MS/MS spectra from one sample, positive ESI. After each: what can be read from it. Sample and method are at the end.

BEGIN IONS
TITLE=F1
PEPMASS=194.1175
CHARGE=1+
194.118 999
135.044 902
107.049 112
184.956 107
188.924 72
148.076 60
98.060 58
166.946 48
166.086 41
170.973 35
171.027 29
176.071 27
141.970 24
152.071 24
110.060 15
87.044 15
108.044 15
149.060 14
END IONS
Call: The ion is C11H16NO2+. Confidence 1.00. Retention time: 17.1 min.
Assigned peaks: 98.060 C5H8NO+ (loss of C6H8O); 107.049 C7H7O+ (loss of C4H9NO); 135.044 C8H7O2+ (loss of C3H9N); 148.076 C9H10NO+ (loss of C2H6O); 166.086 C9H12NO2+ (loss of C2H4); 194.118 precursor

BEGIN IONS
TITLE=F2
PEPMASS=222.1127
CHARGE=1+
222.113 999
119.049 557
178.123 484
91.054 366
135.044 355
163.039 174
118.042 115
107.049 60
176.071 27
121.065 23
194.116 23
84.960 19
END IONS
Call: The ion is C12H16NO3+. Confidence 1.00. Retention time: 17.3 min.
Assigned peaks: 91.054 C7H7+ (loss of C5H9NO3); 107.049 C7H7O+ (loss of C5H9NO2); 118.042 C8H6O+•; 119.049 C8H7O+ (loss of C4H9NO2); 121.065 C8H9O+ (loss of C4H7NO2); 135.044 C8H7O2+ (loss of C4H9NO); 163.039 C9H7O3+ (loss of C3H9N); 176.071 C10H10NO2+ (loss of C2H6O); 178.123 C11H16NO+ (loss of CO2); 222.113 precursor

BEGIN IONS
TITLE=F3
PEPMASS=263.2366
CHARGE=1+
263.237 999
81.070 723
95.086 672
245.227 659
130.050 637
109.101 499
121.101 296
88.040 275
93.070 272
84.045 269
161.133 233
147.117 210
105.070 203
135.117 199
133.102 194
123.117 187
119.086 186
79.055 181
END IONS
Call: The ion is C18H31O+. Confidence 1.00. Retention time: 17.4 min.
Assigned peaks: 79.055 C6H7+ (loss of C12H24O); 81.070 C6H9+ (loss of C12H22O); 93.070 C7H9+ (loss of C11H22O); 95.086 C7H11+ (loss of C11H20O); 105.070 C8H9+ (loss of C10H22O); 109.101 C8H13+ (loss of C10H18O); 119.086 C9H11+ (loss of C9H20O); 121.101 C9H13+ (loss of C9H18O); 123.117 C9H15+ (loss of C9H16O); 133.102 C10H13+ (loss of C8H18O); 135.117 C10H15+ (loss of C8H16O); 147.117 C11H15+ (loss of C7H16O); 161.133 C12H17+ (loss of C6H14O); 245.227 C18H29+ (loss of H2O); 263.237 precursor

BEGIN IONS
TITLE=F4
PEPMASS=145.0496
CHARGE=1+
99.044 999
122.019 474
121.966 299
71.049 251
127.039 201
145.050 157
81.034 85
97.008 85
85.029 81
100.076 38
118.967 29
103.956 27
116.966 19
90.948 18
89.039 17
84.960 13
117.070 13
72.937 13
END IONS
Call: The ion is C6H9O4+. Confidence 1.00. Retention time: 17.3 min.
Assigned peaks: 71.049 C4H7O+ (loss of C2H2O3); 81.034 C5H5O+ (loss of CH2O2 + H2O); 85.029 C4H5O2+ (loss of C2H4O2); 99.044 C5H7O2+ (loss of CH2O2); 127.039 C6H7O3+ (loss of H2O); 145.050 precursor

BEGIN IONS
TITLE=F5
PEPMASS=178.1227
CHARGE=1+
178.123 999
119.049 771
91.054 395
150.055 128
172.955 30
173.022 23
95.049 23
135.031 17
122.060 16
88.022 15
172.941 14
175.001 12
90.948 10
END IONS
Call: The ion is C11H16NO+. Confidence 1.00. Retention time: 17.2 min.
Possible structures for C11H16NO [M]+ (probability): 12% [(E)-2-(4-hydroxyphenyl)ethenyl]-trimethylazanium, C[N+](C)(C)C=Cc1ccc(O)cc1; 10% trimethyl(phenacyl)azanium, C[N+](C)(C)CC(=O)c1ccccc1; 6% trimethyl-(4-methylbenzoyl)azanium, Cc1ccc(C(=O)[N+](C)(C)C)cc1; 5% (2-formylphenyl)methyl-trimethylazanium, C[N+](C)(C)Cc1ccccc1C=O; 67% not listed
Assigned peaks: 91.054 C7H7+ (loss of C4H9NO); 119.049 C8H7O+ (loss of C3H9N); 178.123 precursor

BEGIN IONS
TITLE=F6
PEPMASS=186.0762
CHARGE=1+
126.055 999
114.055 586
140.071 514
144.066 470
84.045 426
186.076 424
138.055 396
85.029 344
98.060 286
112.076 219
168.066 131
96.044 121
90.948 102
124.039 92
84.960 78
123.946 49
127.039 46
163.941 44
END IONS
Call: The ion is C8H12NO4+. Confidence 1.00. Retention time: 17.3 min.
Assigned peaks: 84.045 C4H6NO+ (loss of C4H6O3); 85.029 C4H5O2+ (loss of C4H7NO2); 96.044 C5H6NO+ (loss of C3H6O3); 98.060 C5H8NO+ (loss of C3H4O3); 112.076 C6H10NO+ (loss of C2H2O3); 114.055 C5H8NO2+ (loss of C3H4O2); 124.039 C6H6NO2+ (loss of C2H6O2); 126.055 C6H8NO2+ (loss of C2H4O2); 127.039 C6H7O3+ (loss of C2H5NO); 138.055 C7H8NO2+ (loss of CH4O2); 140.071 C7H10NO2+ (loss of CH2O2); 144.066 C6H10NO3+ (loss of C2H2O); 168.066 C8H10NO3+ (loss of H2O); 186.076 precursor

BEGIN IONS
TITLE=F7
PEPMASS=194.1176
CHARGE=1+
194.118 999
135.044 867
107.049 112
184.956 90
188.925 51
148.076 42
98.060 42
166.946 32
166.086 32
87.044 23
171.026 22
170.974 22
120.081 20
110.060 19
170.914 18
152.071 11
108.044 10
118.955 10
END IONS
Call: The ion is C11H16NO2+. Confidence 0.99. Retention time: 17.3 min.
Assigned peaks: 98.060 C5H8NO+ (loss of C6H8O); 107.049 C7H7O+ (loss of C4H9NO); 135.044 C8H7O2+ (loss of C3H9N); 148.076 C9H10NO+ (loss of C2H6O); 194.118 precursor

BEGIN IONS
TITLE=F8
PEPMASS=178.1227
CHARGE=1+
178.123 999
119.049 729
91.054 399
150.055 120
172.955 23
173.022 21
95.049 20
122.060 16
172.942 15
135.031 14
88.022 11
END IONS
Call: The ion is C11H16NO+. Confidence 1.00. Retention time: 17.4 min.
Possible structures for C11H16NO [M]+ (probability): 12% [(E)-2-(4-hydroxyphenyl)ethenyl]-trimethylazanium, C[N+](C)(C)C=Cc1ccc(O)cc1; 10% trimethyl(phenacyl)azanium, C[N+](C)(C)CC(=O)c1ccccc1; 6% trimethyl-(4-methylbenzoyl)azanium, Cc1ccc(C(=O)[N+](C)(C)C)cc1; 5% (2-formylphenyl)methyl-trimethylazanium, C[N+](C)(C)Cc1ccccc1C=O; 67% not listed
Assigned peaks: 91.054 C7H7+ (loss of C4H9NO); 119.049 C8H7O+ (loss of C3H9N); 178.123 precursor

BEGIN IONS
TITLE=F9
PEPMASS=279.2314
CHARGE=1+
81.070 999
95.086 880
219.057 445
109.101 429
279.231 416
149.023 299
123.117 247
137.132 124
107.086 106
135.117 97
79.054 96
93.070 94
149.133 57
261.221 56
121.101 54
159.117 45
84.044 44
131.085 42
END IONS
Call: The ion is C18H31O2+. Confidence 1.00. Retention time: 17.3 min.
Assigned peaks: 79.054 C6H7+; 81.070 C6H9+ (loss of C12H22O2); 93.070 C7H9+ (loss of C11H22O2); 95.086 C7H11+ (loss of C11H20O2); 107.086 C8H11+ (loss of C10H20O2); 109.101 C8H13+ (loss of C10H18O2); 121.101 C9H13+ (loss of C9H18O2); 123.117 C9H15+ (loss of C9H16O2); 131.085 C10H11+ (loss of C8H20O2); 135.117 C10H15+ (loss of C8H16O2); 137.132 C10H17+ (loss of C8H14O2); 149.133 C11H17+ (loss of C7H14O2); 261.221 C18H29O+ (loss of H2O); 279.231 precursor

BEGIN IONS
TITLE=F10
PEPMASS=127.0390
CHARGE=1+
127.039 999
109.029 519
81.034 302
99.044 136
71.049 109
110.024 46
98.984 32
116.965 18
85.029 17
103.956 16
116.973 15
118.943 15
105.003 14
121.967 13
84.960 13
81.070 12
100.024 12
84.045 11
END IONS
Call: The ion is C6H7O3+. Confidence 1.00. Retention time: 17.3 min.
Assigned peaks: 71.049 C4H7O+ (loss of C2O2); 81.034 C5H5O+ (loss of CH2O2); 99.044 C5H7O2+ (loss of CO); 109.029 C6H5O2+ (loss of H2O); 127.039 precursor

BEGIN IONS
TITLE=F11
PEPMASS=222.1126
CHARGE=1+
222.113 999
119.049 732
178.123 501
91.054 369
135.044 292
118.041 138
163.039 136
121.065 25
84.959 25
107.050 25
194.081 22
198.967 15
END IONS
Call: The ion is C12H16NO3+. Confidence 1.00. Retention time: 17.1 min.
Assigned peaks: 91.054 C7H7+ (loss of C5H9NO3); 118.041 C8H6O+•; 119.049 C8H7O+ (loss of C4H9NO2); 135.044 C8H7O2+ (loss of C4H9NO); 163.039 C9H7O3+ (loss of C3H9N); 178.123 C11H16NO+ (loss of CO2); 222.113 precursor

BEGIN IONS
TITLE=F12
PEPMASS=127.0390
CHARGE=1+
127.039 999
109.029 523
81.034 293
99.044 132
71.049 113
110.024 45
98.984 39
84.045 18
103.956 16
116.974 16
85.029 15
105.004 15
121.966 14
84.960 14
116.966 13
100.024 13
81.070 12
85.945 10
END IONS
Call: The ion is C6H7O3+. Confidence 1.00. Retention time: 17.2 min.
Assigned peaks: 71.049 C4H7O+ (loss of C2O2); 81.034 C5H5O+ (loss of CH2O2); 99.044 C5H7O2+ (loss of CO); 109.029 C6H5O2+ (loss of H2O); 127.039 precursor

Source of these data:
Sample origin: Ampelomyces
Acquired on: Q Exactive
Preparation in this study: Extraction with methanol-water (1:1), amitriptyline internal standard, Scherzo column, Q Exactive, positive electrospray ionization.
Extract: methanol-water (1:1)
Time: 24 h
Method: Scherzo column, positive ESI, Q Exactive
Material: fungal Mycelia
Study: Tomato Endophyte Positive Mode
